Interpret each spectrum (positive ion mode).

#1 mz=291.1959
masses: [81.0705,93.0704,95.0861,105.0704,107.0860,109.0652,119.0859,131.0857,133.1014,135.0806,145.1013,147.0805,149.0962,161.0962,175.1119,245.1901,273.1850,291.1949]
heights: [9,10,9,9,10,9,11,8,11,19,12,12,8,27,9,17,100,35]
ion: ["C6H9+","C7H9+","C7H11+","C8H9+","C8H11+","C7H9O+","C9H11+","C10H11+","C10H13+","C9H11O+","C11H13+","C10H11O+","C10H13O+","C11H13O+",null,"C17H25O+","C18H25O2+","C18H27O3+ (precursor)"]
Result: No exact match. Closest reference: FA 18:2;O3 ([M+H-2H2O]+ 293.2111), shifted by -2.0157 (-H2). Ion formula C18H27O3+. The formula is firmer than the structure. Retention time: 514 s.

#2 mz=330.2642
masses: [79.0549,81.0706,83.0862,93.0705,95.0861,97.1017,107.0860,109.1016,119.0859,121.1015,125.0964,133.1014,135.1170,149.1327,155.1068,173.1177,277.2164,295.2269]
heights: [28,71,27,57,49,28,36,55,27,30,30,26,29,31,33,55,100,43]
ion: ["C6H7+","C6H9+","C6H11+","C7H9+","C7H11+","C7H13+","C8H11+","C8H13+","C9H11+","C9H13+","C8H13O+","C10H13+","C10H15+","C11H17+","C9H15O2+","C9H17O3+","C18H29O2+","C18H31O3+"]
Result: Likely formula C18H32O4 ([M+NH4]+, ion C18H36NO4+). Retention time: 514 s.

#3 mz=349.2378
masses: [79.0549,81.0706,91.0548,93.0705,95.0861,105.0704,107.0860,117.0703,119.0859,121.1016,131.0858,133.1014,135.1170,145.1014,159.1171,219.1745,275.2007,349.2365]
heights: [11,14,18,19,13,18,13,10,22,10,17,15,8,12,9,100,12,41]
ion: ["C6H7+","C6H9+","C7H7+","C7H9+","C7H11+","C8H9+","C8H11+","C9H9+","C9H11+","C9H13+","C10H11+","C10H13+","C10H15+","C11H13+","C12H15+","C15H23O+","C18H27O2+","C21H33O4+ (precursor)"]
Result: Ion formula C21H33O4+; adduct and structure open. Retention time: 514 s.

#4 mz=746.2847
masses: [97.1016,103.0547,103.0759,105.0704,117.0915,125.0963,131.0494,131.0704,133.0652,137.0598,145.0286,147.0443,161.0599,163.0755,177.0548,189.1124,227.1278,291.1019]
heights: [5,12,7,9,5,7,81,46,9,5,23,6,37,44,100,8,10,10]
ion: ["C7H13+","C8H7+","C5H11O2+","C8H9+","C6H13O2+","C8H13O+","C9H7O+","C6H11O3+","C9H9O+","C8H9O2+","C9H5O2+","C9H7O2+","C10H9O2+","C10H11O2+","C10H9O3+","C9H17O4+","C12H19O4+","C19H15O3+"]
Result: Likely formula C40H40O13 ([M+NH4]+, ion C40H44NO13+). Retention time: 516 s.
Candidates for C40H40O13 [M+NH4]+, with the chance of each: 0.22 COc1cc(C=CC(=O)OCC=Cc2ccc(OC(COC(=O)C=Cc3ccc(O)c(OC)c3)C(O)c3ccc(O)c(OC)c3)c(OC)c2)ccc1O (in silico); 0.78 none of these

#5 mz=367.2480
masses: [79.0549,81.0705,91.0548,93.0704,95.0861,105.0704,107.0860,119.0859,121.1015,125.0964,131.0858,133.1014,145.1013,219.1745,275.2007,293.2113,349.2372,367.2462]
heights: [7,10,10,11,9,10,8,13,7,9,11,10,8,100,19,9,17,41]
ion: ["C6H7+","C6H9+","C7H7+","C7H9+","C7H11+","C8H9+","C8H11+","C9H11+","C9H13+","C8H13O+","C10H11+","C10H13+","C11H13+","C15H23O+","C18H27O2+","C18H29O3+","C21H33O4+","C21H35O5+ (precursor)"]
Result: Ion formula C21H35O5+; adduct and structure open. Retention time: 516 s.

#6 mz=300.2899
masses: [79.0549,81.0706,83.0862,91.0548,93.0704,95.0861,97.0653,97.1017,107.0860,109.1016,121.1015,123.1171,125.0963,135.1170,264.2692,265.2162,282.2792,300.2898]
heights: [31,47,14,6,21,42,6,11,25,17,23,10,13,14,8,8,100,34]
ion: ["C6H7+","C6H9+","C6H11+","C7H7+","C7H9+","C7H11+","C6H9O+","C7H13+","C8H11+","C8H13+","C9H13+","C9H15+","C8H13O+","C10H15+","C18H34N+",null,"C18H36NO+","C18H38NO2+ (precursor)"]
Result: Likely formula C18H37NO2 ([M+H]+, ion C18H38NO2+). Retention time: 518 s.

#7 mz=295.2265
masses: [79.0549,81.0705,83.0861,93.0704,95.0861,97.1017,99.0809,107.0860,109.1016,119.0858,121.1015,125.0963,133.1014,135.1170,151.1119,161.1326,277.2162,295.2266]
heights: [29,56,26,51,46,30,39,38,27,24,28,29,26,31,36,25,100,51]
ion: ["C6H7+","C6H9+","C6H11+","C7H9+","C7H11+","C7H13+","C6H11O+","C8H11+","C8H13+","C9H11+","C9H13+","C8H13O+","C10H13+","C10H15+","C10H15O+","C12H17+","C18H29O2+","C18H31O3+ (precursor)"]
Result: Ion formula C18H31O3+; adduct and structure open. Retention time: 518 s.

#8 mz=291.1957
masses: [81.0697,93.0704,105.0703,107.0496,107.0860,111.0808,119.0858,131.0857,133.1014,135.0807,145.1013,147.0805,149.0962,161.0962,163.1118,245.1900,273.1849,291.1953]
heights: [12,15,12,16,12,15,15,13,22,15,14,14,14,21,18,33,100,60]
ion: ["C6H9+","C7H9+","C8H9+",null,"C8H11+","C7H11O+","C9H11+","C10H11+","C10H13+","C9H11O+","C11H13+","C10H11O+","C10H13O+","C11H13O+","C11H15O+","C17H25O+","C18H25O2+","C18H27O3+ (precursor)"]
Result: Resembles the [M+H]+ spectrum of 1,7,7-Trimethyl-1,2,3,3a,5a,6,7,8-Octahydrocyclopenta[c]pentalene-4-Carboxylic Acid (CC1CCC2C(C(=O)O)=CC3CC(C)(C)CC132, m/z 235.1693); the precursor differs by +C3H4O. Likely C18H26O3, observed as [M+H]+. The formula is firmer than the structure. Retention time: 519 s.

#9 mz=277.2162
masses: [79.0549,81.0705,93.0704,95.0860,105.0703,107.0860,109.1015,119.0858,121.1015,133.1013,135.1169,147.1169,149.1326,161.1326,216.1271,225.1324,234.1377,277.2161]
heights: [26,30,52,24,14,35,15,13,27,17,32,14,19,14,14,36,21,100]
ion: ["C6H7+","C6H9+","C7H9+","C7H11+","C8H9+","C8H11+","C8H13+","C9H11+","C9H13+","C10H13+","C10H15+","C11H15+","C11H17+","C12H17+",null,null,null,"C18H29O2+ (precursor)"]
Result: Ion formula C18H29O2+; adduct and structure open. Retention time: 519 s.

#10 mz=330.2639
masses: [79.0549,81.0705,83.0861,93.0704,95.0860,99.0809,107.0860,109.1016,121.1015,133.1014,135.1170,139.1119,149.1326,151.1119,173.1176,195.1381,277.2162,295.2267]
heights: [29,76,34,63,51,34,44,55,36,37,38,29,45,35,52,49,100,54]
ion: ["C6H7+","C6H9+","C6H11+","C7H9+","C7H11+","C6H11O+","C8H11+","C8H13+","C9H13+","C10H13+","C10H15+","C9H15O+","C11H17+","C10H15O+","C9H17O3+",null,"C18H29O2+","C18H31O3+"]
Result: Likely formula C18H32O4 ([M+NH4]+, ion C18H36NO4+). Retention time: 520 s.

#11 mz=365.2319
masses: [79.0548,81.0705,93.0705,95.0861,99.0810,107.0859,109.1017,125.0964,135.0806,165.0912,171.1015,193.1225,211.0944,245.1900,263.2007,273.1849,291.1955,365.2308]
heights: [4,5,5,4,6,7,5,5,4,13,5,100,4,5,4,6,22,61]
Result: Unassigned. Retention time: 520 s.

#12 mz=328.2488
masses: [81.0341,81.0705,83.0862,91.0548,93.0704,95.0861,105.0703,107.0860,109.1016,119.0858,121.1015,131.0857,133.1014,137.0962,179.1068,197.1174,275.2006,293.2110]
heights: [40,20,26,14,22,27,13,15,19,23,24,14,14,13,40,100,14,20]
ion: ["C5H5O+","C6H9+","C6H11+","C7H7+","C7H9+","C7H11+","C8H9+","C8H11+","C8H13+","C9H11+","C9H13+","C10H11+","C10H13+","C9H13O+","C11H15O2+","C11H17O3+","C18H27O2+","C18H29O3+"]
Result: Best ion formula, uncertain: C18H34NO4+. Retention time: 520 s.

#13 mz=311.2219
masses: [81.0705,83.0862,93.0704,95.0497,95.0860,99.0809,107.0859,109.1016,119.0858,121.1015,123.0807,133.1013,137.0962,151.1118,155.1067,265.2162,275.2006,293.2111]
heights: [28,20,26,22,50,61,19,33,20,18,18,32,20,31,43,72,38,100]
ion: ["C6H9+","C6H11+","C7H9+","C6H7O+","C7H11+","C6H11O+","C8H11+","C8H13+","C9H11+","C9H13+","C8H11O+","C10H13+","C9H13O+","C10H15O+","C9H15O2+","C17H29O2+","C18H27O2+","C18H29O3+"]
Result: Ion formula C18H31O4+; adduct and structure open. Retention time: 521 s.

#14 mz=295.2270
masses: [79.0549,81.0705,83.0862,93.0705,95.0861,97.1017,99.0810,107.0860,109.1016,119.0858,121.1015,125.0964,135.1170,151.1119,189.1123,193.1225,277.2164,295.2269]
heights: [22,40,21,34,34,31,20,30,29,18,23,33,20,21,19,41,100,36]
ion: ["C6H7+","C6H9+","C6H11+","C7H9+","C7H11+","C7H13+","C6H11O+","C8H11+","C8H13+","C9H11+","C9H13+","C8H13O+","C10H15+","C10H15O+",null,"C12H17O2+","C18H29O2+","C18H31O3+ (precursor)"]
Result: Ion formula C18H31O3+; adduct and structure open. Class: Fatty Acyls. Retention time: 524 s.

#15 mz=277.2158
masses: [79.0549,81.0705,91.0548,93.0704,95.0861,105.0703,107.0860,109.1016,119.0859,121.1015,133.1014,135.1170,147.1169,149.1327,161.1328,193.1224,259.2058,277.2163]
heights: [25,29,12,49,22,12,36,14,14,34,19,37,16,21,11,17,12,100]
ion: ["C6H7+","C6H9+","C7H7+","C7H9+","C7H11+","C8H9+","C8H11+","C8H13+","C9H11+","C9H13+","C10H13+","C10H15+","C11H15+","C11H17+","C12H17+","C12H17O2+","C18H27O+","C18H29O2+ (precursor)"]
Result: Ion formula C18H29O2+; adduct and structure open. Retention time: 525 s.

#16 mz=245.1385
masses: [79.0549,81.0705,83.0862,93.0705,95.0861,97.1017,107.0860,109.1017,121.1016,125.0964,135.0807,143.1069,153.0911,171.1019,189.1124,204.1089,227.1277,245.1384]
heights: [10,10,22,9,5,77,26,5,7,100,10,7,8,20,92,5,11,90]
ion: ["C6H7+","C6H9+","C6H11+","C7H9+","C7H11+","C7H13+","C8H11+","C8H13+","C9H13+","C8H13O+","C9H11O+","C8H15O2+","C9H13O2+","C9H15O3+","C9H17O4+",null,"C12H19O4+","C12H21O5+ (precursor)"]
Result: Ion formula C12H21O5+; adduct and structure open. Retention time: 530 s.

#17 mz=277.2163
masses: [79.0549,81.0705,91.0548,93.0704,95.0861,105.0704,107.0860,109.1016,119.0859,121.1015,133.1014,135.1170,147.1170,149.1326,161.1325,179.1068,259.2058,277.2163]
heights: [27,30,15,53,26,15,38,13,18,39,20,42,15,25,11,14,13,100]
ion: ["C6H7+","C6H9+","C7H7+","C7H9+","C7H11+","C8H9+","C8H11+","C8H13+","C9H11+","C9H13+","C10H13+","C10H15+","C11H15+","C11H17+","C12H17+","C11H15O2+","C18H27O+","C18H29O2+ (precursor)"]
Result: Ion formula C18H29O2+; adduct and structure open. Retention time: 531 s.

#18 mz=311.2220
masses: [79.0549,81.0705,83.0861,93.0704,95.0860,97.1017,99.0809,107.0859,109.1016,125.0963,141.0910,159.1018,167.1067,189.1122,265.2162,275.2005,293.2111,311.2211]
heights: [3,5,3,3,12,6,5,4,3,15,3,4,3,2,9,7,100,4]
ion: [null,"C6H9+",null,null,"C7H11+","C7H13+","C6H11O+","C8H11+",null,"C8H13O+",null,null,null,null,"C17H29O2+","C18H27O2+","C18H29O3+","C18H31O4+ (precursor)"]
Result: Ion formula C18H31O4+; adduct and structure open. Retention time: 533 s.

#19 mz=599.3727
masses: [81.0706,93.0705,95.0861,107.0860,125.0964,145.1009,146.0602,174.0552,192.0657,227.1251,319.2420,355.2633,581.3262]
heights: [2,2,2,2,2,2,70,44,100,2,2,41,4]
ion: [null,null,null,null,null,null,"C9H8NO+","C10H8NO2+","C10H10NO3+",null,null,"C24H35O2+",null]
Result: Likely formula C34H47NO7 ([M+NH4]+, ion C34H51N2O7+). Class: Steroids and steroid derivatives. Retention time: 534 s.
Candidates for C34H47NO7 [M+NH4]+, with the chance of each: 0.15 CC(CCC(=O)O)C1CCC2C3C(O)CC4CC(OC(=O)CC5C(=O)Nc6ccccc65)CCC4(C)C3CC(O)C12C (in silico); 0.85 none of these

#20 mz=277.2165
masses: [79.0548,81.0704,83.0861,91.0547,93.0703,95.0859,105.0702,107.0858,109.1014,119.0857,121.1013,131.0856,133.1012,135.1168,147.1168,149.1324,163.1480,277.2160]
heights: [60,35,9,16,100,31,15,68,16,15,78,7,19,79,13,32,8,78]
ion: ["C6H7+","C6H9+","C6H11+","C7H7+","C7H9+","C7H11+","C8H9+","C8H11+","C8H13+","C9H11+","C9H13+","C10H11+","C10H13+","C10H15+","C11H15+","C11H17+","C12H19+","C18H29O2+ (precursor)"]
Result: Ion formula C18H29O2+; adduct and structure open. Retention time: 536 s.

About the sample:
Organism or sample type: Mus musculus
Mass spectrometer: Q Exactive
Study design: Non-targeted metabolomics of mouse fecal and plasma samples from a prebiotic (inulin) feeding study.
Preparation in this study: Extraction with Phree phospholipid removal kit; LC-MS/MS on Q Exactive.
This injection: extract: Phree phospholipid removal kit; treatment: inulin prebiotic
Project: Plasma and Fecal Samples
